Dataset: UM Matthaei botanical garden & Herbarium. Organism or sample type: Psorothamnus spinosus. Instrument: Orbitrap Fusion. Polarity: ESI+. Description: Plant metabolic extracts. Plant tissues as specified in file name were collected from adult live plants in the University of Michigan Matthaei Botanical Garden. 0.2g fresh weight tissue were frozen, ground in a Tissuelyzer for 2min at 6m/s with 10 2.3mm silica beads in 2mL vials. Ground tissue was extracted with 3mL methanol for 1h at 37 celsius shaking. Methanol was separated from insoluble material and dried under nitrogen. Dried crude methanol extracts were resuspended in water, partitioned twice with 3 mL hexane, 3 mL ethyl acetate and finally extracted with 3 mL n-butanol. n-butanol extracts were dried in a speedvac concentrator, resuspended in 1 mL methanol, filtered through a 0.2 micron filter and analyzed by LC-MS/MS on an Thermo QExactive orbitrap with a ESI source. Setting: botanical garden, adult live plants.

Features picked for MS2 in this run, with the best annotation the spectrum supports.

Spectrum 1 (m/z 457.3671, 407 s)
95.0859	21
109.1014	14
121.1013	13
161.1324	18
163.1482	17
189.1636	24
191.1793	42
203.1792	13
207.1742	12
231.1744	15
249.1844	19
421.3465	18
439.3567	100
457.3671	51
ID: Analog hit: Obeticholic acid | CCC1C(O)C2C3CCC(C(C)CCC(=O)O)C3(C)CCC2C2(C)CCC(O)CC12 | [M+H-H2O]+ | delta +54.0470 | +C4H6. 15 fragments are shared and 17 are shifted. That gives C30H49O3+. Treat the relationship as a lead only.
Assigned peaks: m/z 457.3671 C30H49O3+ (precursor); m/z 439.3567 C30H47O2+ (loss of H2O); m/z 421.3465 C30H45O+ (loss of 2 H2O); m/z 249.1844 C16H25O2+; m/z 231.1744 C16H23O+; m/z 203.1792 C15H23+; m/z 191.1793 C14H23+; m/z 189.1636 C14H21+; m/z 163.1482 C12H19+; m/z 161.1324 C12H17+; m/z 121.1013 C9H13+; m/z 109.1014 C8H13+; m/z 95.0859 C7H11+

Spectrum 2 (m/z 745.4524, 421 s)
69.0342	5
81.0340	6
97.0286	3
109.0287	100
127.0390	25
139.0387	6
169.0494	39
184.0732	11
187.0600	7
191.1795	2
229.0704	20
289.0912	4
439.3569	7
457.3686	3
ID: Likely formula C42H64O11 ([M+H]+, ion C42H65O11+).
Assigned peaks: m/z 439.3569 C30H47O2+; m/z 229.0704 C10H13O6+; m/z 187.0600 C8H11O5+; m/z 184.0732 C9H12O4+•; m/z 169.0494 C8H9O4+; m/z 139.0387 C7H7O3+; m/z 127.0390 C6H7O3+; m/z 109.0287 C6H5O2+; m/z 81.0340 C5H5O+; m/z 69.0342 C4H5O+

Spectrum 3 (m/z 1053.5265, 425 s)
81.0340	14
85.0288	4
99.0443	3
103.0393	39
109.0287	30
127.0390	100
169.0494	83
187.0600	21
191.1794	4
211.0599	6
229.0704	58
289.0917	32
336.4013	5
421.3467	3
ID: Ion formula C53H81O21+; adduct and structure open.
Assigned peaks: m/z 289.0917 C12H17O8+; m/z 229.0704 C10H13O6+; m/z 211.0599 C10H11O5+; m/z 187.0600 C8H11O5+; m/z 169.0494 C8H9O4+; m/z 127.0390 C6H7O3+; m/z 109.0287 C6H5O2+; m/z 103.0393 C4H7O3+; m/z 81.0340 C5H5O+

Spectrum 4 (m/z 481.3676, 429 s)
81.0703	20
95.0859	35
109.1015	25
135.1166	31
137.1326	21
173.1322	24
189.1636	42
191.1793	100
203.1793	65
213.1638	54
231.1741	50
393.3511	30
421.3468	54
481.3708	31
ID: Level 3: related to the [M+H-H2O]+ ion of methyl betulonate, C=C(C)C1CCC2(C(=O)OC)CCC3(C)C(CCC4C5(C)CCC(=O)C(C)(C)C5CCC43C)C12, with +CH2O (+30.0106 Da). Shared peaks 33, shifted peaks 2. Ion formula C32H49O3+. The link is tentative.
Assigned peaks: m/z 481.3708 C32H49O3+ (precursor); m/z 421.3468 C30H45O+ (loss of C2H4O2); m/z 231.1741 C16H23O+; m/z 213.1638 C16H21+; m/z 203.1793 C15H23+; m/z 191.1793 C14H23+; m/z 189.1636 C14H21+; m/z 173.1322 C13H17+; m/z 137.1326 C10H17+; m/z 135.1166 C10H15+; m/z 109.1015 C8H13+; m/z 95.0859 C7H11+; m/z 81.0703 C6H9+

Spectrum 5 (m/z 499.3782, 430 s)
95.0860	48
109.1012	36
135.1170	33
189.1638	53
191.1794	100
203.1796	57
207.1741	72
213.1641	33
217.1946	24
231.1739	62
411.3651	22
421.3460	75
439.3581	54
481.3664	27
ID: Ion formula C32H51O4+; adduct and structure open. Class: Prenol lipids.
Assigned peaks: m/z 481.3664 C32H49O3+ (loss of H2O); m/z 439.3581 C30H47O2+ (loss of C2H4O2); m/z 421.3460 C30H45O+ (loss of C2H6O3); m/z 231.1739 C16H23O+; m/z 217.1946 C16H25+; m/z 213.1641 C16H21+; m/z 207.1741 C14H23O+; m/z 203.1796 C15H23+; m/z 191.1794 C14H23+; m/z 189.1638 C14H21+; m/z 135.1170 C10H15+; m/z 109.1012 C8H13+; m/z 95.0860 C7H11+
